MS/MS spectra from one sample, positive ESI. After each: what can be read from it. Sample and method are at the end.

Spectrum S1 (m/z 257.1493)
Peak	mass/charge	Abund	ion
1	179.071	5.29
2	175.112	4.29
3	149.096	6.51	C10H13O+ (C2H8N2O3 lost)
4	149.060	3.02
5	142.087	4.79
6	129.055	4.20
7	116.071	100.00	C5H10NO2+ (C7H11NO2 lost)
8	114.092	22.90	C6H12NO+ (C6H9NO3 lost)
9	101.060	5.25
10	72.082	9.40	C4H10N+ (C8H11NO4 lost)
11	70.066	21.12	C4H8N+ (C8H13NO4 lost)
-> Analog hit: Leucylproline | CC(C)CC(N)C(=O)N1CCCC1C(=O)O | [M+H]+ | delta +27.9949 | +CO. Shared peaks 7, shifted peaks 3. That gives C12H20N2O4 ([M+H]+). The formula is firmer than the structure. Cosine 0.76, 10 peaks. Retention 9.7 min.

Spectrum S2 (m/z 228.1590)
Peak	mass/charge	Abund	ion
1	211.133	3.96
2	211.112	3.19
3	210.112	9.03
4	200.129	8.72	C10H18NO3+ (C2H4 lost)
5	193.123	11.96	C12H17O2+ (H2O + NH3 lost)
6	182.118	36.74	C10H16NO2+ (C2H6O lost)
7	175.112	8.13	C12H15O+ (2 H2O + NH3 lost)
8	165.055	3.26
9	155.071	5.81	C8H11O3+ (C4H11N lost)
10	154.123	10.11	C9H16NO+ (C3H6O2 lost)
11	151.112	17.14	C10H15O+ (C2H7NO2 lost)
12	147.117	12.54	C11H15+ (CH7NO3 lost)
13	137.060	3.90
14	133.101	59.91	C10H13+ (C2H9NO3 lost)
15	131.086	6.74	C10H11+ (C2H11NO3 lost)
16	126.055	6.12
17	119.086	4.10	C9H11+ (C3H11NO3 lost)
18	114.055	100.00
19	109.065	5.01	C7H9O+ (C5H13NO2 lost)
20	107.086	3.93
21	105.070	5.61	C8H9+ (C4H13NO3 lost)
22	98.061	5.23
23	97.065	3.39
24	95.050	6.82	C6H7O+ (C6H15NO2 lost)
25	93.070	5.19	C7H9+ (C5H13NO3 lost)
26	91.055	7.64	C7H7+ (C5H15NO3 lost)
27	86.097	12.19
28	86.061	13.09
29	85.066	3.08
30	81.071	4.19	C6H9+ (C6H13NO3 lost)
31	71.050	5.27	C4H7O+ (C8H15NO2 lost)
32	69.071	12.46	C5H9+ (C7H13NO3 lost)
33	67.055	4.19	C5H7+ (C7H15NO3 lost)
-> The ion is C12H22NO3+. Retention 9.8 min.

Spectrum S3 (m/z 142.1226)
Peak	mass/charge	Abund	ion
1	142.123	79.88	C8H16NO+ precursor
2	125.096	64.84	C8H13O+ (NH3 lost)
3	125.060	4.49
4	107.086	14.06	C8H11+ (H2O + NH3 lost)
5	100.113	14.25	C6H14N+ (C2H2O lost)
6	100.076	6.23	C5H10NO+ (C3H6 lost)
7	97.102	100.00	C7H13+ (CH3NO lost)
8	97.065	9.61	C6H9O+ (C2H7N lost)
9	86.061	14.66	C4H8NO+ (C4H8 lost)
10	85.029	3.28
11	83.086	77.15	C6H11+ (C2H5NO lost)
12	83.050	5.74	C5H7O+ (C3H9N lost)
13	81.071	8.27	C6H9+ (C2H7NO lost)
14	79.055	6.24	C6H7+ (C2H9NO lost)
15	72.045	3.22
16	69.071	12.72	C5H9+ (C3H7NO lost)
17	69.034	9.92	C4H5O+ (C4H11N lost)
18	67.055	4.28	C5H7+ (C3H9NO lost)
19	57.071	12.29	C4H9+ (C4H7NO lost)
20	55.055	39.48	C4H7+ (C4H9NO lost)
21	55.019	3.81
-> Ion formula probably C8H16NO+. Retention 10.0 min.

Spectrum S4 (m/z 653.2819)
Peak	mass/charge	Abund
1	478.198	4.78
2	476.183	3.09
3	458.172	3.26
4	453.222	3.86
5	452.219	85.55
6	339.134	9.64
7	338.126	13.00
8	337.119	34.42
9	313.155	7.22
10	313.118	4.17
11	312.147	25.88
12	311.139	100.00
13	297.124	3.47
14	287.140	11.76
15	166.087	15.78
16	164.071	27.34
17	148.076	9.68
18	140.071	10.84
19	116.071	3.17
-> No confident match or formula. Retention 9.8 min.

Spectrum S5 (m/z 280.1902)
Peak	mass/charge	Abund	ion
1	280.192	100.00	C16H26NO3+ precursor
2	262.181	17.93	C16H24NO2+ (H2O lost)
3	262.114	1.60
4	237.103	2.04
5	234.184	1.18
6	234.149	5.31	C14H20NO2+ (C2H6O lost)
7	227.128	2.70
8	209.117	1.46	C12H17O3+ (C4H9N lost)
9	181.123	3.07	C11H17O2+ (C5H9NO lost)
10	178.087	2.98	C10H12NO2+ (C6H14O lost)
11	171.102	1.90	C9H15O3+ (C7H11N lost)
12	163.113	1.24	C11H15O+ (C5H11NO2 lost)
13	156.077	2.06
14	150.027	5.69
15	149.024	6.51	C8H5O3+ (C8H21N lost)
16	147.045	1.53	C9H7O2+ (C7H19NO lost)
17	145.101	1.25	C11H13+ (C5H13NO3 lost)
18	144.102	9.13	C7H14NO2+ (C9H12O lost)
19	132.081	3.99	C9H10N+ (C7H16O3 lost)
20	121.102	1.22	C9H13+ (C7H13NO3 lost)
21	121.085	3.74
22	120.081	5.74	C8H10N+ (C8H16O3 lost)
23	116.108	1.89	C6H14NO+ (C10H12O2 lost)
24	116.071	1.55	C5H10NO2+ (C11H16O lost)
25	109.065	1.23	C7H9O+ (C9H17NO2 lost)
26	107.086	1.35	C8H11+ (C8H15NO3 lost)
27	98.097	1.36	C6H12N+ (C10H14O3 lost)
28	95.086	1.70	C7H11+ (C9H15NO3 lost)
29	93.071	1.22	C7H9+ (C9H17NO3 lost)
30	88.040	1.24	C3H6NO2+ (C13H20O lost)
31	87.100	1.89
32	86.097	6.21	C5H12N+ (C11H14O3 lost)
33	84.082	2.90	C5H10N+ (C11H16O3 lost)
34	81.071	2.05	C6H9+ (C10H17NO3 lost)
35	70.066	1.86	C4H8N+
36	57.071	1.36	C4H9+
-> Ion formula probably C16H26NO3+. Retention 9.9 min.

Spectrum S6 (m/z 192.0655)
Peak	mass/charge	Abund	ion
1	192.066	18.43	C10H10NO3+ precursor
2	175.112	4.41
3	174.055	11.41	C10H8NO2+ (H2O lost)
4	147.117	9.43
5	146.060	100.00	C9H8NO+ (CH2O2 lost)
6	133.101	48.07
7	131.086	7.16
8	130.066	3.01
9	119.086	7.46
10	105.070	6.48	C8H9+ (C2HNO3 lost)
11	99.045	6.27	C5H7O2+ (C5H3NO lost)
12	91.055	6.32	C7H7+ (C3H3NO3 lost)
-> Likely formula C10H9NO3 ([M+H]+, ion C10H10NO3+). Retention 10.0 min.
Possible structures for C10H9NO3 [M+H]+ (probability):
  5-hydroxyindole-3-acetic acid, O=C(O)Cc1c[nH]c2ccc(O)cc12 42%
  (2-oxo-2,3-dihydro-1H-indol-3-yl)acetic acid, O=C(O)CC1C(O)=Nc2ccccc21 12%
  something else 46%

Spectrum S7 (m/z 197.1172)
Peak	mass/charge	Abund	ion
1	197.117	53.86	C11H17O3+ precursor
2	179.107	34.30	C11H15O2+ (H2O lost)
3	179.071	11.56
4	161.096	11.21	C11H13O+ (2 H2O lost)
5	155.070	3.77	C8H11O3+ (C3H6 lost)
6	151.112	13.99	C10H15O+ (CH2O2 lost)
7	151.076	6.70	C9H11O2+ (C2H6O lost)
8	151.039	14.61
9	141.055	19.32	C7H9O3+ (C4H8 lost)
10	139.076	10.16	C8H11O2+ (C3H6O lost)
11	137.096	79.69	C9H13O+ (C2H4O2 lost)
12	137.060	11.37	C8H9O2+ (C3H8O lost)
13	133.101	74.37	C10H13+ (CH2O2 + H2O lost)
14	127.076	3.58	C7H11O2+ (C4H6O lost)
15	125.060	4.66	C7H9O2+ (C4H8O lost)
16	123.117	4.66	C9H15+ (C2H2O3 lost)
17	123.081	4.44	C8H11O+ (C3H6O2 lost)
18	123.044	5.11	C7H7O2+ (C4H10O lost)
19	119.086	9.60
20	113.060	100.00	C6H9O2+ (C5H8O lost)
21	111.081	4.42	C7H11O+ (C4H6O2 lost)
22	109.102	29.86	C8H13+ (C3H4O3 lost)
23	109.065	19.35	C7H9O+ (C4H8O2 lost)
24	107.086	11.83	C8H11+ (C3H6O3 lost)
25	105.070	6.62	C8H9+ (C3H8O3 lost)
26	97.065	13.34	C6H9O+ (C5H8O2 lost)
27	95.086	12.29	C7H11+ (C4H6O3 lost)
28	95.050	15.11	C6H7O+ (C5H10O2 lost)
29	93.070	6.56	C7H9+ (C4H8O3 lost)
30	91.055	4.72	C7H7+ (C4H10O3 lost)
31	83.050	36.23	C5H7O+ (C6H10O2 lost)
32	81.071	7.07	C6H9+ (C5H8O3 lost)
33	71.050	15.93	C4H7O+ (C7H10O2 lost)
34	69.071	4.02	C5H9+ (C6H8O3 lost)
35	69.034	11.88	C4H5O+ (C7H12O2 lost)
36	67.055	5.25	C5H7+ (C6H10O3 lost)
-> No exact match. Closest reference: 3-hydroxy-4-decenoic acid, CCCCCC=CC(O)CC(=O)O ([M+H-H2O]+ 169.1223), shifted by +27.9949 (+CO). (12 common, 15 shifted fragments) That gives C11H17O3+. The formula is firmer than the structure. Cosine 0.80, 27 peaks. Retention 9.8 min.

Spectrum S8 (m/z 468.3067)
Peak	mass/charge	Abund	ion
1	468.308	16.60	C24H42N3O6+ precursor
2	344.174	3.90
3	156.077	100.00	C6H10N3O2+
4	110.072	47.97	C5H8N3+
-> Likely formula C24H41N3O6 ([M+H]+, ion C24H42N3O6+). Class: Carboxylic acids and derivatives. Retention 10.0 min.

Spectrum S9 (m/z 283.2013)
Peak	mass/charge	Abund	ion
1	283.202	21.59	C15H27N2O3+ precursor
2	247.132	4.11
3	237.196	57.67	C14H25N2O+ (CH2O2 lost)
4	219.186	35.89	C14H23N2+ (CH2O2 + H2O lost)
5	202.159	6.54	C14H20N+ (CH7NO3 lost)
6	188.071	3.57
7	168.139	4.91	C10H18NO+ (C5H9NO2 lost)
8	156.139	8.14	C9H18NO+ (C6H9NO2 lost)
9	154.123	10.23	C9H16NO+ (C6H11NO2 lost)
10	154.087	3.77
11	133.086	4.89
12	130.087	29.54	C6H12NO2+ (C9H15NO lost)
13	98.061	6.92	C5H8NO+ (C10H19NO2 lost)
14	89.060	16.74
15	84.081	100.00	C5H10N+ (C10H17NO3 lost)
16	82.066	98.97	C5H8N+
-> The ion is C15H27N2O3+. Class: Carboxylic acids and derivatives. Retention 9.9 min.

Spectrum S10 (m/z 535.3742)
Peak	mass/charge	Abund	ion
1	535.376	100.00	C30H51N2O6+ precursor
2	517.366	45.56	C30H49N2O5+ (H2O lost)
3	499.356	7.05	C30H47N2O4+ (2 H2O lost)
4	472.343	5.36	C29H46NO4+ (CH5NO2 lost)
5	463.104	2.08
6	451.104	2.42
7	433.093	4.14
8	409.094	3.52
9	406.296	14.23	C24H40NO4+ (C6H11NO2 lost)
10	391.081	5.29
11	389.268	2.28	C19H37N2O6+ (C11H14 lost)
12	388.286	10.83	C24H38NO3+ (C6H13NO3 lost)
13	379.082	7.26
14	371.259	6.29	C24H35O3+ (C6H16N2O3 lost)
15	353.248	15.56
16	349.071	2.84
17	335.238	4.62
18	279.146	1.90
19	166.062	1.98
20	159.117	2.54	C12H15+
21	156.077	2.39
22	147.114	3.15	C6H15N2O2+
23	130.087	26.61	C6H12NO2+
24	130.066	2.40	C9H8N+
25	128.071	2.69	C6H10NO2+
26	120.081	2.66	C8H10N+
27	116.071	6.29	C5H10NO2+
28	114.067	2.23
29	110.072	2.31
30	103.040	2.96	C4H7O3+
31	89.060	2.51
32	86.097	5.87	C5H12N+
33	84.081	20.15	C5H10N+
34	81.071	1.96	C6H9+
35	72.082	2.66	C4H10N+
36	70.066	7.04	C4H8N+
-> Likely formula C30H50N2O6 ([M+H]+, ion C30H51N2O6+). Class: Steroids and steroid derivatives. Retention 9.9 min.

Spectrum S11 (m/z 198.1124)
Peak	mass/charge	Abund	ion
1	198.113	29.25	C10H16NO3+ precursor
2	181.050	5.61
3	180.102	54.79	C10H14NO2+ (H2O lost)
4	167.034	3.11
5	163.075	3.02
6	155.070	41.60	C8H11O3+ (C2H5N lost)
7	152.107	73.49	C9H14NO+ (CH2O2 lost)
8	140.047	100.00	C7H8O3+•
9	136.076	9.20	C8H10NO+ (C2H6O2 lost)
10	135.081	4.49	C9H11O+ (CH5NO2 lost)
11	123.044	21.45	C7H7O2+ (C3H9NO lost)
12	109.102	3.01
13	107.086	3.23
14	95.050	17.09	C6H7O+ (C4H9NO2 lost)
-> The ion is C10H16NO3+. Retention 9.9 min.

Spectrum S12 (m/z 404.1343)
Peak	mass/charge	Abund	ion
1	239.055	35.16	C11H11O6+ (C9H11NO2 lost)
2	221.045	100.00	C11H9O5+ (C9H13NO3 lost)
3	203.034	3.77
4	193.050	3.64
5	179.034	3.31
6	175.039	9.22	C10H7O3+
7	166.087	55.13	C9H12NO2+
8	165.055	24.89	C9H9O3+
9	149.060	3.09
10	120.081	59.42	C8H10N+
11	116.071	8.33	C5H10NO2+
12	102.056	3.14
13	86.097	8.92	C5H12N+
14	84.081	5.76	C5H10N+
15	72.082	4.24	C4H10N+
16	70.066	6.73	C4H8N+
-> Likely formula C20H21NO8 ([M+H]+, ion C20H22NO8+). Class: Carboxylic acids and derivatives. Retention 9.8 min.

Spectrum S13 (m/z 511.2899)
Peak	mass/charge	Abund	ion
1	265.144	26.49
2	247.133	21.13
3	229.123	8.76	C15H17O2+
4	217.123	7.84	C14H17O2+
5	211.133	9.50	C12H19O3+
6	211.112	6.81	C15H15O+
7	203.107	11.54	C13H15O2+
8	201.128	6.74	C14H17O+
9	199.112	7.65	C14H15O+
10	193.123	34.20	C12H17O2+
11	193.087	3.90
12	187.112	6.95	C13H15O+
13	175.112	21.08	C12H15O+
14	175.076	7.93	C11H11O2+
15	165.091	5.26	C10H13O2+
16	161.096	5.22	C11H13O+
17	159.117	3.59
18	157.101	4.83	C12H13+
19	155.070	6.11	C8H11O3+
20	151.112	18.53	C10H15O+
21	149.096	4.72	C10H13O+
22	147.117	15.43	C11H15+
23	137.060	3.23
24	135.081	7.37	C9H11O+
25	133.101	100.00	C10H13+
26	131.086	11.12	C10H11+
27	125.060	4.57	C7H9O2+
28	119.086	6.71	C9H11+
29	109.065	4.33	C7H9O+
30	107.086	3.68
31	105.070	7.63	C8H9+
32	95.050	3.53
33	93.070	4.82	C7H9+
34	91.055	8.55	C7H7+
35	71.050	4.50	C4H7O+
36	67.055	4.01	C5H7+
-> Likely formula C26H40N4O5 ([M+Na]+, ion C26H40N4NaO5+). Class: Polypeptides. Another ion of the same compound would help confirm this. Retention 9.8 min.

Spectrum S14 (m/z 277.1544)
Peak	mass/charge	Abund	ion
1	277.155	13.13	C15H21N2O3+ precursor
2	249.160	10.70	C14H21N2O2+ (CO lost)
3	241.163	5.55
4	240.160	5.11
5	232.134	8.38	C14H18NO2+ (CH3NO lost)
6	204.139	10.57	C13H18NO+ (C2H3NO2 lost)
7	171.113	17.90	C8H15N2O2+ (C7H6O lost)
8	160.061	3.99
9	142.050	3.12
10	136.076	100.00	C8H10NO+ (C7H11NO2 lost)
11	114.092	4.94	C6H12NO+ (C9H9NO2 lost)
12	107.050	20.89	C7H7O+ (C8H14N2O2 lost)
13	86.097	30.93	C5H12N+ (C10H9NO3 lost)
14	84.082	3.22	C5H10N+ (C10H11NO3 lost)
15	81.071	3.51	C6H9+ (C9H12N2O3 lost)
16	69.071	3.20	C5H9+
17	60.045	3.01
-> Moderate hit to Cyclo(Tyr-Leu), CC(C)CC1NC(=O)C(Cc2ccc(O)cc2)NC1=O; C15H20N2O3 as [M+H]+. The formula is firmer than the structure. (Carboxylic acids and derivatives). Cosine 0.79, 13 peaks. Retention 9.9 min.

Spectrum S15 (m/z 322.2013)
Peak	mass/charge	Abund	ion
1	322.202	80.66	C18H28NO4+ precursor
2	304.191	24.62	C18H26NO3+ (H2O lost)
3	277.155	3.34
4	276.197	10.52	C17H26NO2+ (CH2O2 lost)
5	276.162	3.32
6	260.129	4.90	C15H18NO3+ (C3H10O lost)
7	229.065	4.55
8	214.123	3.40
9	210.077	17.04	C10H12NO4+ (C8H16 lost)
10	192.066	100.00	C10H10NO3+ (C8H18O lost)
11	180.065	3.16
12	174.022	3.75
13	154.087	9.19	C8H12NO2+ (C10H16O2 lost)
14	146.060	17.69	C9H8NO+ (C9H20O3 lost)
15	137.046	6.81
16	132.102	6.37	C6H14NO2+ (C12H14O2 lost)
17	122.060	4.57	C7H8NO+
18	120.081	11.74	C8H10N+
19	116.071	7.59	C5H10NO2+
20	110.072	4.33
21	86.097	21.95	C5H12N+
22	84.081	9.74	C5H10N+
23	70.066	6.77	C4H8N+
24	60.057	4.57
-> Likely formula C18H27NO4 ([M+H]+, ion C18H28NO4+). Retention 9.7 min.

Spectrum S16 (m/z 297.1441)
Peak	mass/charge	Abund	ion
1	297.145	100.00	C14H21N2O5+ precursor
2	279.134	5.01	C14H19N2O4+ (H2O lost)
3	262.107	2.10
4	251.140	35.03	C13H19N2O3+ (CH2O2 lost)
5	192.102	2.26	C11H14NO2+ (C3H7NO3 lost)
6	188.071	14.37	C11H10NO2+ (C3H11NO3 lost)
7	183.077	1.28
8	180.078	1.55
9	178.086	1.53	C10H12NO2+ (C4H9NO3 lost)
10	175.124	3.17	C11H15N2+ (C3H6O5 lost)
11	153.055	1.72	C8H9O3+ (C6H12N2O2 lost)
12	148.112	3.88	C10H14N+ (C4H7NO5 lost)
13	146.060	7.33	C9H8NO+ (C5H13NO4 lost)
14	139.076	1.93	C8H11O2+ (C6H10N2O3 lost)
15	134.097	1.86	C9H12N+ (C5H9NO5 lost)
16	133.101	1.48	C10H13+ (C4H8N2O5 lost)
17	132.081	1.98	C9H10N+ (C5H11NO5 lost)
18	130.087	1.64	C6H12NO2+ (C8H9NO3 lost)
19	126.055	1.32
20	123.080	1.17
21	122.060	1.70	C7H8NO+ (C7H13NO4 lost)
22	117.055	1.54	C5H9O3+ (C9H12N2O2 lost)
23	110.072	1.19
24	110.061	7.53	C6H8NO+ (C8H13NO4 lost)
25	109.065	1.58	C7H9O+ (C7H12N2O4 lost)
26	107.049	1.33
27	97.065	1.35
28	95.086	1.70	C7H11+
29	95.050	1.25
30	88.040	1.24
31	86.097	1.18
32	84.081	5.16	C5H10N+
33	82.066	1.33
34	81.071	1.54	C6H9+
35	70.066	1.84	C4H8N+
36	69.071	1.42	C5H9+
-> Likely formula C14H20N2O5 ([M+H]+, ion C14H21N2O5+). Class: Carboxylic acids and derivatives. Retention 9.8 min.

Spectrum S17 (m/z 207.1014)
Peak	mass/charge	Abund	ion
1	207.101	9.08	C12H15O3+ precursor
2	189.091	44.38	C12H13O2+ (H2O lost)
3	179.107	8.81	C11H15O2+ (CO lost)
4	171.081	3.55	C12H11O+ (2 H2O lost)
5	163.112	5.71
6	162.055	8.57
7	161.096	100.00	C11H13O+ (CH2O2 lost)
8	147.081	37.21	C10H11O+ (C2H4O2 lost)
9	145.102	3.34	C11H13+ (CH2O3 lost)
10	145.065	9.28
11	143.086	17.32	C11H11+ (CH2O2 + H2O lost)
12	133.102	28.22	C10H13+ (C2H2O3 lost)
13	129.070	8.04	C10H9+ (C2H6O3 lost)
14	119.086	41.60	C9H11+ (C3H4O3 lost)
15	117.070	8.45	C9H9+ (C3H6O3 lost)
16	107.050	3.98
17	105.070	14.66	C8H9+ (C4H6O3 lost)
18	95.050	4.72
19	93.071	3.55	C7H9+ (C5H6O3 lost)
20	91.055	17.02	C7H7+ (C5H8O3 lost)
21	81.034	8.21	C5H5O+ (C7H10O2 lost)
22	79.055	6.34	C6H7+ (C6H8O3 lost)
-> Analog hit: Terrecyclic Acid | C=C1C(=O)CC2C3CCC(C(=O)O)C12CC3(C)C | [M+H]+ | delta -42.0470 | -C3H6. (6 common, 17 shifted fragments) Likely C12H14O3, observed as [M+H]+. The formula is firmer than the structure. Retention 9.7 min.

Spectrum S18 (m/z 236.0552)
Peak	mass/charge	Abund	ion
1	236.055	68.41	C11H10NO5+ precursor
2	221.032	5.01
3	208.060	100.00	C10H10NO4+ (CO lost)
4	162.055	5.48	C9H8NO2+ (C2H2O3 lost)
5	147.044	8.58	C9H7O2+ (C2H3NO3 lost)
6	121.029	14.60	C7H5O2+ (C4H5NO3 lost)
7	116.071	4.05
8	70.066	3.63
-> Likely formula C11H9NO5 ([M+H]+, ion C11H10NO5+). Class: Quinolines and derivatives. Retention 9.9 min.

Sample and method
Species: Mus musculus
Acquired on: Q-Exactive
Preparation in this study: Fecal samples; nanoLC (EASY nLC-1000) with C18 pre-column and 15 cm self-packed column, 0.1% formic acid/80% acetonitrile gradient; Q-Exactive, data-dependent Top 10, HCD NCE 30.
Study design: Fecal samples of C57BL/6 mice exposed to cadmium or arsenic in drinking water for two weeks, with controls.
Sample: medium: drinking water; method: nanoLC Q-Exactive positive DDA; time: 2 weeks exposure; material: feces; strain: C57BL/6
Project: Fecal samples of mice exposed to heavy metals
